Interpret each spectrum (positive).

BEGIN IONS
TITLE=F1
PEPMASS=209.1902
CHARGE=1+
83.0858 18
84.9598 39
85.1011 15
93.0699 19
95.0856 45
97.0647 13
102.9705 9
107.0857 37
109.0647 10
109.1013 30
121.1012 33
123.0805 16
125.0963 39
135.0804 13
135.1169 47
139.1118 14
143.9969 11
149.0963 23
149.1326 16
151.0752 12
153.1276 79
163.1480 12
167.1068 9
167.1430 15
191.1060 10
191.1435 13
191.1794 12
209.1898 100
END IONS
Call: Ion formula C14H25O+; adduct and structure open. It comes off at 9.5 min.
Assigned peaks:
  m/z 83.0858 C6H11+
  m/z 85.1011 C6H13+
  m/z 93.0699 C7H9+
  m/z 95.0856 C7H11+
  m/z 97.0647 C6H9O+
  m/z 107.0857 C8H11+
  m/z 109.0647 C7H9O+
  m/z 109.1013 C8H13+
  m/z 121.1012 C9H13+ loss of C5H12O
  m/z 125.0963 C8H13O+ loss of C6H12
  m/z 135.1169 C10H15+ loss of C4H10O
  m/z 139.1118 C9H15O+ loss of C5H10
  m/z 149.1326 C11H17+ loss of C3H8O
  m/z 153.1276 C10H17O+ loss of C4H8
  m/z 163.1480 C12H19+ loss of C2H6O
  m/z 167.1430 C11H19O+ loss of C3H6
  m/z 191.1794 C14H23+ loss of H2O
  m/z 209.1898 C14H25O+ (precursor)

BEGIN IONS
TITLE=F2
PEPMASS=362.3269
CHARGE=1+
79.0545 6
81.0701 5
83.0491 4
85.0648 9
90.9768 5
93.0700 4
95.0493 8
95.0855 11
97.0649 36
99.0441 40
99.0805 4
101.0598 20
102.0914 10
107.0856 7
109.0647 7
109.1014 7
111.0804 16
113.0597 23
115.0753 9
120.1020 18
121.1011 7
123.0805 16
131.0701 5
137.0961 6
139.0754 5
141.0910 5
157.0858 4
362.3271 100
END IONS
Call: Likely formula C20H44NO4 ([M]+, ion C20H44NO4+). It comes off at 9.5 min.
Assigned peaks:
  m/z 79.0545 C6H7+
  m/z 81.0701 C6H9+
  m/z 83.0491 C5H7O+
  m/z 85.0648 C5H9O+
  m/z 93.0700 C7H9+
  m/z 95.0493 C6H7O+
  m/z 95.0855 C7H11+
  m/z 97.0649 C6H9O+
  m/z 99.0441 C5H7O2+
  m/z 99.0805 C6H11O+
  m/z 101.0598 C5H9O2+
  m/z 102.0914 C5H12NO+
  m/z 107.0856 C8H11+
  m/z 109.0647 C7H9O+
  m/z 109.1014 C8H13+
  m/z 111.0804 C7H11O+
  m/z 113.0597 C6H9O2+
  m/z 115.0753 C6H11O2+
  m/z 120.1020 C5H14NO2+
  m/z 121.1011 C9H13+
  m/z 131.0701 C6H11O3+
  m/z 137.0961 C9H13O+
  m/z 139.0754 C8H11O2+
  m/z 141.0910 C8H13O2+
  m/z 157.0858 C8H13O3+
  m/z 362.3271 C20H44NO4+ (precursor)

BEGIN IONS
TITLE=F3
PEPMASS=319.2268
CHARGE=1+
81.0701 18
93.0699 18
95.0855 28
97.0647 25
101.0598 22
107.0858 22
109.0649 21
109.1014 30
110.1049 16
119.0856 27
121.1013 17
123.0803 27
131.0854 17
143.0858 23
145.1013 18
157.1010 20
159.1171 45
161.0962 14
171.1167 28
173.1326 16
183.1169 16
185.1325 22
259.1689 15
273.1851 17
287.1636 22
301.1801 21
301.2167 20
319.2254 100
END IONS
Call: Ion formula C20H31O3+; adduct and structure open. It comes off at 9.9 min.
Assigned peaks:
  m/z 81.0701 C6H9+
  m/z 93.0699 C7H9+
  m/z 95.0855 C7H11+
  m/z 97.0647 C6H9O+
  m/z 101.0598 C5H9O2+
  m/z 107.0858 C8H11+
  m/z 109.0649 C7H9O+
  m/z 109.1014 C8H13+
  m/z 119.0856 C9H11+
  m/z 121.1013 C9H13+
  m/z 131.0854 C10H11+
  m/z 143.0858 C11H11+
  m/z 145.1013 C11H13+
  m/z 157.1010 C12H13+
  m/z 159.1171 C12H15+
  m/z 161.0962 C11H13O+
  m/z 171.1167 C13H15+
  m/z 173.1326 C13H17+
  m/z 185.1325 C14H17+
  m/z 259.1689 C17H23O2+ loss of C3H8O
  m/z 273.1851 C18H25O2+ loss of C2H6O
  m/z 301.2167 C20H29O2+ loss of H2O
  m/z 319.2254 C20H31O3+ (precursor)

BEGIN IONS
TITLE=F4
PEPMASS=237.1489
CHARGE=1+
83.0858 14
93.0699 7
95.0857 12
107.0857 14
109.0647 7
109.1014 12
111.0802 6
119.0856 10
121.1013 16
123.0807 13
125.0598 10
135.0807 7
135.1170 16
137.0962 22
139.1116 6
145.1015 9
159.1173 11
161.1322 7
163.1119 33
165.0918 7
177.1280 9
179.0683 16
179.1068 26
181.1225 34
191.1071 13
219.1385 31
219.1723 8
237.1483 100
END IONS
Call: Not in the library, but it fragments like Walleminone (C=C1CC(O)C(O)C(C)C(=O)CC2C1CC2(C)C) offset by -16.0313 = -CH4. 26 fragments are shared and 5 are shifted. So [M+H]+ of C14H20O3. Treat the relationship as a lead only. It comes off at 9.9 min.
Assigned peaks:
  m/z 83.0858 C6H11+
  m/z 93.0699 C7H9+
  m/z 95.0857 C7H11+
  m/z 107.0857 C8H11+
  m/z 109.0647 C7H9O+
  m/z 109.1014 C8H13+
  m/z 119.0856 C9H11+
  m/z 121.1013 C9H13+
  m/z 125.0598 C7H9O2+
  m/z 135.0807 C9H11O+
  m/z 135.1170 C10H15+
  m/z 137.0962 C9H13O+
  m/z 145.1015 C11H13+ loss of C3H8O3
  m/z 159.1173 C12H15+ loss of C2H6O3
  m/z 161.1322 C12H17+ loss of C2H4O3
  m/z 163.1119 C11H15O+ loss of C3H6O2
  m/z 165.0918 C10H13O2+ loss of C4H8O
  m/z 177.1280 C12H17O+ loss of C2H4O2
  m/z 179.1068 C11H15O2+ loss of C3H6O
  m/z 181.1225 C11H17O2+ loss of C3H4O
  m/z 219.1385 C14H19O2+ loss of H2O
  m/z 237.1483 C14H21O3+ (precursor)

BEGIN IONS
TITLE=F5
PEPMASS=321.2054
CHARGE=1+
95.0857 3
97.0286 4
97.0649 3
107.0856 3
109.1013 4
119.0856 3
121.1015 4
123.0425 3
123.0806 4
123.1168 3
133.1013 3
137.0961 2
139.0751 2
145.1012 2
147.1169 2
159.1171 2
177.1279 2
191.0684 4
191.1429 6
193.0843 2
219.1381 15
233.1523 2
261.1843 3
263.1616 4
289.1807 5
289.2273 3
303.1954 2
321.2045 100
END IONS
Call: Ion formula C19H29O4+; adduct and structure open. It comes off at 10.2 min.
Assigned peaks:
  m/z 95.0857 C7H11+
  m/z 97.0286 C5H5O2+
  m/z 97.0649 C6H9O+
  m/z 107.0856 C8H11+
  m/z 109.1013 C8H13+
  m/z 119.0856 C9H11+
  m/z 121.1015 C9H13+
  m/z 123.1168 C9H15+
  m/z 133.1013 C10H13+
  m/z 137.0961 C9H13O+
  m/z 139.0751 C8H11O2+
  m/z 145.1012 C11H13+
  m/z 147.1169 C11H15+
  m/z 159.1171 C12H15+
  m/z 177.1279 C12H17O+
  m/z 191.1429 C13H19O+
  m/z 219.1381 C14H19O2+
  m/z 261.1843 C17H25O2+ loss of C2H4O2
  m/z 289.1807 C18H25O3+ loss of CH4O
  m/z 303.1954 C19H27O3+ loss of H2O
  m/z 321.2045 C19H29O4+ (precursor)

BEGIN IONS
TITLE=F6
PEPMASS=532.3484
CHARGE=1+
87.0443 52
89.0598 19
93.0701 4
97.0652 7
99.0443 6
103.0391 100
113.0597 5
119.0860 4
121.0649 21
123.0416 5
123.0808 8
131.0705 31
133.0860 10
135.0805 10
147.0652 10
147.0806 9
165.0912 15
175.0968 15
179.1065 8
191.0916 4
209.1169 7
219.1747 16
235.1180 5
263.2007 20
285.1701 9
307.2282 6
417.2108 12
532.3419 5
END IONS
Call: Likely formula C27H46O9 ([M+NH4]+, ion C27H50NO9+). It comes off at 10.2 min.
Assigned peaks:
  m/z 87.0443 C4H7O2+
  m/z 89.0598 C4H9O2+
  m/z 93.0701 C7H9+
  m/z 97.0652 C6H9O+
  m/z 99.0443 C5H7O2+
  m/z 103.0391 C4H7O3+
  m/z 113.0597 C6H9O2+
  m/z 121.0649 C8H9O+
  m/z 131.0705 C6H11O3+
  m/z 133.0860 C6H13O3+
  m/z 135.0805 C9H11O+
  m/z 147.0652 C6H11O4+
  m/z 147.0806 C10H11O+
  m/z 165.0912 C10H13O2+
  m/z 175.0968 C8H15O4+
  m/z 179.1065 C11H15O2+
  m/z 209.1169 C12H17O3+
  m/z 219.1747 C15H23O+
  m/z 235.1180 C10H19O6+
  m/z 263.2007 C17H27O2+
  m/z 285.1701 C15H25O5+

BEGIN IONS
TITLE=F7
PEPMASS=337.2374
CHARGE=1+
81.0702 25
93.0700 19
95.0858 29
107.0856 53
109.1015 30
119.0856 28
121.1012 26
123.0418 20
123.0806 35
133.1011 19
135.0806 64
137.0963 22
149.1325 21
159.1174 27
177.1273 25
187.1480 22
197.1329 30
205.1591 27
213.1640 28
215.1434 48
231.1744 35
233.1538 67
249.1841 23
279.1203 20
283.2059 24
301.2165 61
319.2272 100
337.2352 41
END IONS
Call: Ion formula C20H33O4+; adduct and structure open. It comes off at 10.3 min.
Assigned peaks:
  m/z 81.0702 C6H9+
  m/z 93.0700 C7H9+
  m/z 95.0858 C7H11+
  m/z 107.0856 C8H11+
  m/z 109.1015 C8H13+
  m/z 119.0856 C9H11+
  m/z 121.1012 C9H13+
  m/z 133.1011 C10H13+
  m/z 135.0806 C9H11O+
  m/z 137.0963 C9H13O+
  m/z 149.1325 C11H17+
  m/z 159.1174 C12H15+
  m/z 177.1273 C12H17O+
  m/z 187.1480 C14H19+
  m/z 205.1591 C14H21O+
  m/z 231.1744 C16H23O+
  m/z 233.1538 C15H21O2+
  m/z 283.2059 C20H27O+ loss of 3 H2O
  m/z 301.2165 C20H29O2+ loss of 2 H2O
  m/z 319.2272 C20H31O3+ loss of H2O
  m/z 337.2352 C20H33O4+ (precursor)

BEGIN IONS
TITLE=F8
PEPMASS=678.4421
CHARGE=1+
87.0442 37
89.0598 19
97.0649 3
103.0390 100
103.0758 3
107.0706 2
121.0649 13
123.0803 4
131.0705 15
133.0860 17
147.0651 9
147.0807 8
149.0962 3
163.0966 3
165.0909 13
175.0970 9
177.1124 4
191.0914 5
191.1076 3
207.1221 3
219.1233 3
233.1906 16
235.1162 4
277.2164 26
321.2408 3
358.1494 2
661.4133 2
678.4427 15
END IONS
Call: Likely formula C34H60O12 ([M+NH4]+, ion C34H64NO12+). It comes off at 10.4 min.
Chance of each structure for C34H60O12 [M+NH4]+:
  0.13 CC(C)(C)CC(C)(C)c1ccc(OCCOCCOCCOCCOCCOCCOCCOCCOCCOCC(=O)O)cc1 (in silico)
  0.09 CCCCCCCCc1ccc(OCCOCCOCCOCCOCCOCCOCCOCCOCCOCC(=O)O)cc1
  0.78 not listed
Assigned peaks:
  m/z 87.0442 C4H7O2+
  m/z 89.0598 C4H9O2+
  m/z 103.0390 C4H7O3+
  m/z 121.0649 C8H9O+
  m/z 131.0705 C6H11O3+
  m/z 133.0860 C6H13O3+
  m/z 147.0651 C6H11O4+
  m/z 147.0807 C10H11O+
  m/z 165.0909 C10H13O2+
  m/z 175.0970 C8H15O4+
  m/z 191.0914 C8H15O5+
  m/z 233.1906 C16H25O+
  m/z 277.2164 C18H29O2+
  m/z 678.4427 C34H64NO12+ (precursor)

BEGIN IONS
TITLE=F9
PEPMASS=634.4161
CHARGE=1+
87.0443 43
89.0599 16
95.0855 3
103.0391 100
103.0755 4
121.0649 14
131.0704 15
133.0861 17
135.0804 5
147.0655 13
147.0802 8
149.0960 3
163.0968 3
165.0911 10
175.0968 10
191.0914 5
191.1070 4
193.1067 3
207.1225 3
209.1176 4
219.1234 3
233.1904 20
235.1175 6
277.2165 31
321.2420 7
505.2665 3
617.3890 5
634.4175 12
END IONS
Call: Likely formula C32H56O11 ([M+NH4]+, ion C32H60NO11+). Class: Benzene and substituted derivatives. It comes off at 10.4 min.
Chance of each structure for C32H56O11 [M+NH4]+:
  0.09 CC(C)(C)CC(C)(C)c1ccc(OCCOCCOCCOCCOCCOCCOCCOCCOCC(=O)O)cc1 (in silico)
  0.06 CCCCCCCCc1ccccc1OCCOCCOCCOCCOCCOCCOCCOCCOCC(=O)O
  0.03 CCCCCCCCc1ccc(OCCOCCOCCOCCOCCOCCOCCOCCOCC(=O)O)cc1
  0.82 not listed
Assigned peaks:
  m/z 87.0443 C4H7O2+
  m/z 89.0599 C4H9O2+
  m/z 103.0391 C4H7O3+
  m/z 121.0649 C8H9O+
  m/z 131.0704 C6H11O3+
  m/z 133.0861 C6H13O3+
  m/z 135.0804 C9H11O+
  m/z 147.0655 C6H11O4+
  m/z 147.0802 C10H11O+
  m/z 165.0911 C10H13O2+
  m/z 175.0968 C8H15O4+
  m/z 191.0914 C8H15O5+
  m/z 209.1176 C12H17O3+
  m/z 233.1904 C16H25O+
  m/z 235.1175 C10H19O6+
  m/z 277.2165 C18H29O2+
  m/z 321.2420 C20H33O3+
  m/z 617.3890 C32H57O11+ loss of NH3
  m/z 634.4175 C32H60NO11+ (precursor)

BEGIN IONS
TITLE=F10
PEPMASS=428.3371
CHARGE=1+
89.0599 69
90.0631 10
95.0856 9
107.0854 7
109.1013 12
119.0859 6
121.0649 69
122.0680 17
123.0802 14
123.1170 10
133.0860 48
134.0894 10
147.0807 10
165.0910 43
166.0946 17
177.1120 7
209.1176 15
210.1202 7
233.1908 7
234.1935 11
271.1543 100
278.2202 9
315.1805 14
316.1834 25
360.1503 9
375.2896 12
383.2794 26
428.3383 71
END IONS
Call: Likely formula C24H42O5 ([M+NH4]+, ion C24H46NO5+). It comes off at 10.5 min.
Assigned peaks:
  m/z 95.0856 C7H11+
  m/z 107.0854 C8H11+
  m/z 109.1013 C8H13+
  m/z 119.0859 C9H11+
  m/z 121.0649 C8H9O+
  m/z 123.1170 C9H15+
  m/z 147.0807 C10H11O+
  m/z 165.0910 C10H13O2+
  m/z 209.1176 C12H17O3+
  m/z 233.1908 C16H25O+
  m/z 271.1543 C14H23O5+
  m/z 375.2896 C24H39O3+ loss of 2 H2O + NH3
  m/z 383.2794 C22H39O5+ loss of C2H7N
  m/z 428.3383 C24H46NO5+ (precursor)

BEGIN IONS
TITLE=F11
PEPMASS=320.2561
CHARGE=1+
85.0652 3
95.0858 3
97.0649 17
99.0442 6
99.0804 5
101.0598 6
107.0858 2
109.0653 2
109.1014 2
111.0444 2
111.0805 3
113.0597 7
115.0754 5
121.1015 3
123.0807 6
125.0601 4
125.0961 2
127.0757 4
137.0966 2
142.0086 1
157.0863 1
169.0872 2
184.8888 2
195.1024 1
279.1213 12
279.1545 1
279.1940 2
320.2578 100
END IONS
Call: Ion formula C18H35NNaO2+; adduct and structure open. Class: Fatty Acyls. This ion alone may not settle the call. It comes off at 10.6 min.
Assigned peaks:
  m/z 85.0652 C5H9O+
  m/z 95.0858 C7H11+
  m/z 97.0649 C6H9O+
  m/z 99.0442 C5H7O2+
  m/z 99.0804 C6H11O+
  m/z 101.0598 C5H9O2+
  m/z 107.0858 C8H11+
  m/z 109.0653 C7H9O+
  m/z 109.1014 C8H13+
  m/z 111.0444 C6H7O2+
  m/z 111.0805 C7H11O+
  m/z 113.0597 C6H9O2+
  m/z 115.0754 C6H11O2+
  m/z 121.1015 C9H13+
  m/z 125.0601 C7H9O2+
  m/z 125.0961 C8H13O+
  m/z 127.0757 C7H11O2+
  m/z 137.0966 C9H13O+
  m/z 320.2578 C18H35NNaO2+ (precursor)

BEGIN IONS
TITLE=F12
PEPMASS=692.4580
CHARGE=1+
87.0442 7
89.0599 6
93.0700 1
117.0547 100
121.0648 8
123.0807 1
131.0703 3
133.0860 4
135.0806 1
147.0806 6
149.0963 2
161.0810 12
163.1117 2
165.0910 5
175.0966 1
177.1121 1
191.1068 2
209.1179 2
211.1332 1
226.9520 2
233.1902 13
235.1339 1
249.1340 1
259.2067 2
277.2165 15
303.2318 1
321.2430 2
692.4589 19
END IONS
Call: Likely formula C35H62O12 ([M+NH4]+, ion C35H66NO12+). Class: Benzene and substituted derivatives. It comes off at 10.7 min.
Chance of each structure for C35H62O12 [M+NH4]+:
  0.20 COC(=O)COCCOCCOCCOCCOCCOCCOCCOCCOCCOc1ccc(C(C)(C)CC(C)(C)C)cc1 (in silico)
  0.06 CCCCCCCCc1ccc(OCCOCCOCCOCCOCCOCCOCCOCCOCCOCC(=O)OC)cc1
  0.74 not listed
Assigned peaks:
  m/z 87.0442 C4H7O2+
  m/z 89.0599 C4H9O2+
  m/z 117.0547 C5H9O3+
  m/z 121.0648 C8H9O+
  m/z 133.0860 C6H13O3+
  m/z 147.0806 C10H11O+
  m/z 161.0810 C7H13O4+
  m/z 165.0910 C10H13O2+
  m/z 233.1902 C16H25O+
  m/z 277.2165 C18H29O2+
  m/z 692.4589 C35H66NO12+ (precursor)

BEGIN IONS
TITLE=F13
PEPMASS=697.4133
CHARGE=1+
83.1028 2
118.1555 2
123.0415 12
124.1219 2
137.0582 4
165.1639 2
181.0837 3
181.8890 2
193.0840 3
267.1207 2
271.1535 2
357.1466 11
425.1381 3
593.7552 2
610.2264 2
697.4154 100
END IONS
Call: Likely formula C35H62O12 ([M+Na]+, ion C35H62NaO12+). This ion alone may not settle the call. It comes off at 10.7 min.
Assigned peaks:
  m/z 123.0415 C5H8NaO2+
  m/z 137.0582 C6H10NaO2+
  m/z 165.1639 C12H21+
  m/z 181.0837 C8H14NaO3+
  m/z 193.0840 C9H14NaO3+
  m/z 267.1207 C12H20NaO5+
  m/z 271.1535 C14H23O5+
  m/z 697.4154 C35H62NaO12+ (precursor)

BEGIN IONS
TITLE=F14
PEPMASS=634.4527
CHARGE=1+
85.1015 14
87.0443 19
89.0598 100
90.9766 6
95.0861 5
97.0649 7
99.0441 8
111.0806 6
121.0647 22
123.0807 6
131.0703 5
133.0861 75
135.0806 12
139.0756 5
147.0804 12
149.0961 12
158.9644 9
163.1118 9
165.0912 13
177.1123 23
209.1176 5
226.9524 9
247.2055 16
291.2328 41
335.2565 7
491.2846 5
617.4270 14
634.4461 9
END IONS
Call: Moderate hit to Nonoxynol-9, CCCCCCCCCc1ccc(OCCOCCOCCOCCOCCOCCOCCOCCOCCO)cc1; C33H60O10 as [M+NH4]+. The formula is firmer than the structure. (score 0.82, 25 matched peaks). It comes off at 10.7 min.
Assigned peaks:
  m/z 85.1015 C6H13+
  m/z 87.0443 C4H7O2+
  m/z 89.0598 C4H9O2+
  m/z 121.0647 C8H9O+
  m/z 131.0703 C6H11O3+
  m/z 133.0861 C6H13O3+
  m/z 135.0806 C9H11O+
  m/z 147.0804 C10H11O+
  m/z 149.0961 C10H13O+
  m/z 163.1118 C11H15O+
  m/z 165.0912 C10H13O2+
  m/z 177.1123 C8H17O4+
  m/z 209.1176 C12H17O3+
  m/z 247.2055 C17H27O+
  m/z 291.2328 C19H31O2+
  m/z 491.2846 C24H43O10+
  m/z 617.4270 C33H61O10+ loss of NH3
  m/z 634.4461 C33H64NO10+ (precursor)

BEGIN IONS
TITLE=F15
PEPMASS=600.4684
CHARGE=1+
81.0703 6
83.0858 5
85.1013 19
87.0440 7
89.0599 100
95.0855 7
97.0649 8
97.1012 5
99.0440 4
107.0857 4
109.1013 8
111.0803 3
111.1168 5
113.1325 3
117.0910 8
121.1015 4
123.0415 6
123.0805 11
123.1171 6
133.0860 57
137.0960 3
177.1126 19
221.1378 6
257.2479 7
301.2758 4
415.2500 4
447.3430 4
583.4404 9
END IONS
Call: [M+NH4]+ of C30H62O10. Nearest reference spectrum Polidocanol, CCCCCCCCCCCCOCCOCCOCCOCCOCCOCCOCCOCCOCCO; the fit is partial, so an isomer is as likely. Branching and double-bond position are not determined by this spectrum. (Organooxygen compounds). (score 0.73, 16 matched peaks). It comes off at 10.9 min.
Assigned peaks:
  m/z 83.0858 C6H11+
  m/z 85.1013 C6H13+
  m/z 87.0440 C4H7O2+
  m/z 89.0599 C4H9O2+
  m/z 97.1012 C7H13+
  m/z 111.1168 C8H15+
  m/z 113.1325 C8H17+
  m/z 117.0910 C6H13O2+
  m/z 133.0860 C6H13O3+
  m/z 177.1126 C8H17O4+
  m/z 221.1378 C10H21O5+
  m/z 257.2479 C16H33O2+

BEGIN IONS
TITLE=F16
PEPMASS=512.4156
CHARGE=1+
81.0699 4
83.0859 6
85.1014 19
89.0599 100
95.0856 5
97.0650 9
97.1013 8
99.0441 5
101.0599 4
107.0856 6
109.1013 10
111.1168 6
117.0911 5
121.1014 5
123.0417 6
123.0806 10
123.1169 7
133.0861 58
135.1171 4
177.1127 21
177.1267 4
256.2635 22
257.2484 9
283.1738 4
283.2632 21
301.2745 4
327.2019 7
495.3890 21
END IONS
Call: Ion formula C26H58NO8+; adduct and structure open. It comes off at 10.9 min.
Assigned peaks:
  m/z 81.0699 C6H9+
  m/z 83.0859 C6H11+
  m/z 85.1014 C6H13+
  m/z 89.0599 C4H9O2+
  m/z 95.0856 C7H11+
  m/z 97.0650 C6H9O+
  m/z 97.1013 C7H13+
  m/z 99.0441 C5H7O2+
  m/z 101.0599 C5H9O2+
  m/z 107.0856 C8H11+
  m/z 109.1013 C8H13+
  m/z 111.1168 C8H15+
  m/z 117.0911 C6H13O2+
  m/z 121.1014 C9H13+
  m/z 123.1169 C9H15+
  m/z 133.0861 C6H13O3+
  m/z 135.1171 C10H15+
  m/z 177.1127 C8H17O4+
  m/z 177.1267 C12H17O+
  m/z 256.2635 C16H34NO+
  m/z 257.2484 C16H33O2+
  m/z 327.2019 C14H31O8+
  m/z 495.3890 C26H55O8+ loss of NH3

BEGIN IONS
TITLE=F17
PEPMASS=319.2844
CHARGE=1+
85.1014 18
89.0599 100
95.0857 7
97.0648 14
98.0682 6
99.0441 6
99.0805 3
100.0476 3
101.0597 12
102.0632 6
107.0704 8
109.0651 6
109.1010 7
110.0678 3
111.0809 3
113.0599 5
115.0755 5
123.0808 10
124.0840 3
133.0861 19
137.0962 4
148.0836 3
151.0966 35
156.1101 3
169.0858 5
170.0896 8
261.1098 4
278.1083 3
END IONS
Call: Likely formula C18H38O4 ([M+H]+, ion C18H39O4+). Class: Organooxygen compounds. It comes off at 10.9 min.
Chance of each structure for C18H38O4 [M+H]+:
  0.30 Triethylene Glycol Monododecyl Ether, CCCCCCCCCCCCOCCOCCOCCO
  0.70 not listed
Assigned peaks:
  m/z 85.1014 C6H13+
  m/z 95.0857 C7H11+
  m/z 97.0648 C6H9O+
  m/z 99.0441 C5H7O2+
  m/z 101.0597 C5H9O2+
  m/z 107.0704 C4H11O3+
  m/z 109.0651 C7H9O+
  m/z 109.1010 C8H13+
  m/z 113.0599 C6H9O2+
  m/z 115.0755 C6H11O2+
  m/z 151.0966 C6H15O4+

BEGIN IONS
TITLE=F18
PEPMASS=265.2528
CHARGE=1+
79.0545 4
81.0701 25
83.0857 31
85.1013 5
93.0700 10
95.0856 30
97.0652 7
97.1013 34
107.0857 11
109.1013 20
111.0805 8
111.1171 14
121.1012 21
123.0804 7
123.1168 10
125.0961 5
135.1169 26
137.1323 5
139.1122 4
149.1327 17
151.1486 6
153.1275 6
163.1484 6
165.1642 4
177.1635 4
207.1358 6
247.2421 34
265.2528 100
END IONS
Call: Ion formula C18H33O+; adduct and structure open. It comes off at 11.2 min.
Assigned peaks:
  m/z 79.0545 C6H7+
  m/z 81.0701 C6H9+
  m/z 83.0857 C6H11+
  m/z 85.1013 C6H13+
  m/z 93.0700 C7H9+
  m/z 95.0856 C7H11+
  m/z 97.0652 C6H9O+
  m/z 97.1013 C7H13+
  m/z 107.0857 C8H11+
  m/z 109.1013 C8H13+
  m/z 111.0805 C7H11O+
  m/z 111.1171 C8H15+
  m/z 121.1012 C9H13+
  m/z 123.1168 C9H15+
  m/z 125.0961 C8H13O+
  m/z 135.1169 C10H15+
  m/z 137.1323 C10H17+
  m/z 139.1122 C9H15O+
  m/z 149.1327 C11H17+
  m/z 151.1486 C11H19+
  m/z 153.1275 C10H17O+
  m/z 163.1484 C12H19+
  m/z 165.1642 C12H21+
  m/z 177.1635 C13H21+ loss of C5H12O
  m/z 247.2421 C18H31+ loss of H2O
  m/z 265.2528 C18H33O+ (precursor)

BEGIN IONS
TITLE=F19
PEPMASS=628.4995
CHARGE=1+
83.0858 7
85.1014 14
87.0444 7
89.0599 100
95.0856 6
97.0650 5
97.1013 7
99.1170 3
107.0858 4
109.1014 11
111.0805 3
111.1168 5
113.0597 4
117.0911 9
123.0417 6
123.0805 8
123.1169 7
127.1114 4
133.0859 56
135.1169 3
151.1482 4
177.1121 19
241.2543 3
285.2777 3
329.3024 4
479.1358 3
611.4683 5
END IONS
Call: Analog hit: Polidocanol | CCCCCCCCCCCCOCCOCCOCCOCCOCCOCCOCCOCCOCCO | [M+NH4]+ | delta +28.0313 | +C2H4. 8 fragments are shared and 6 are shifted. Ion C32H70NO10+, neutral C32H66O10. The scaffold is a hypothesis. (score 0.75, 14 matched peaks). It comes off at 11.3 min.
Assigned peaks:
  m/z 83.0858 C6H11+
  m/z 85.1014 C6H13+
  m/z 87.0444 C4H7O2+
  m/z 89.0599 C4H9O2+
  m/z 97.1013 C7H13+
  m/z 99.1170 C7H15+
  m/z 111.1168 C8H15+
  m/z 117.0911 C6H13O2+
  m/z 133.0859 C6H13O3+
  m/z 177.1121 C8H17O4+

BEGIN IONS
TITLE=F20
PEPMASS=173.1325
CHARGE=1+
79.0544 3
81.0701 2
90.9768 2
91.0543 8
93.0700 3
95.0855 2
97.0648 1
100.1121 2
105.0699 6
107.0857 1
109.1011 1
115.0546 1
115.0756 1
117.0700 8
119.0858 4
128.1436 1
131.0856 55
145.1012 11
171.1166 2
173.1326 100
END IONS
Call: Ion formula C13H17+; adduct and structure open. It comes off at 11.4 min.
Assigned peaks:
  m/z 79.0544 C6H7+ loss of C7H10
  m/z 91.0543 C7H7+ loss of C6H10
  m/z 93.0700 C7H9+ loss of C6H8
  m/z 105.0699 C8H9+ loss of C5H8
  m/z 117.0700 C9H9+ loss of C4H8
  m/z 119.0858 C9H11+ loss of C4H6
  m/z 131.0856 C10H11+ loss of C3H6
  m/z 145.1012 C11H13+ loss of C2H4
  m/z 173.1326 C13H17+ (precursor)

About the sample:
Source given for the study: environmental samples
Instrument: Q Exactive
Material: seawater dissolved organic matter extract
Setting: dark incubation experiment
Extract: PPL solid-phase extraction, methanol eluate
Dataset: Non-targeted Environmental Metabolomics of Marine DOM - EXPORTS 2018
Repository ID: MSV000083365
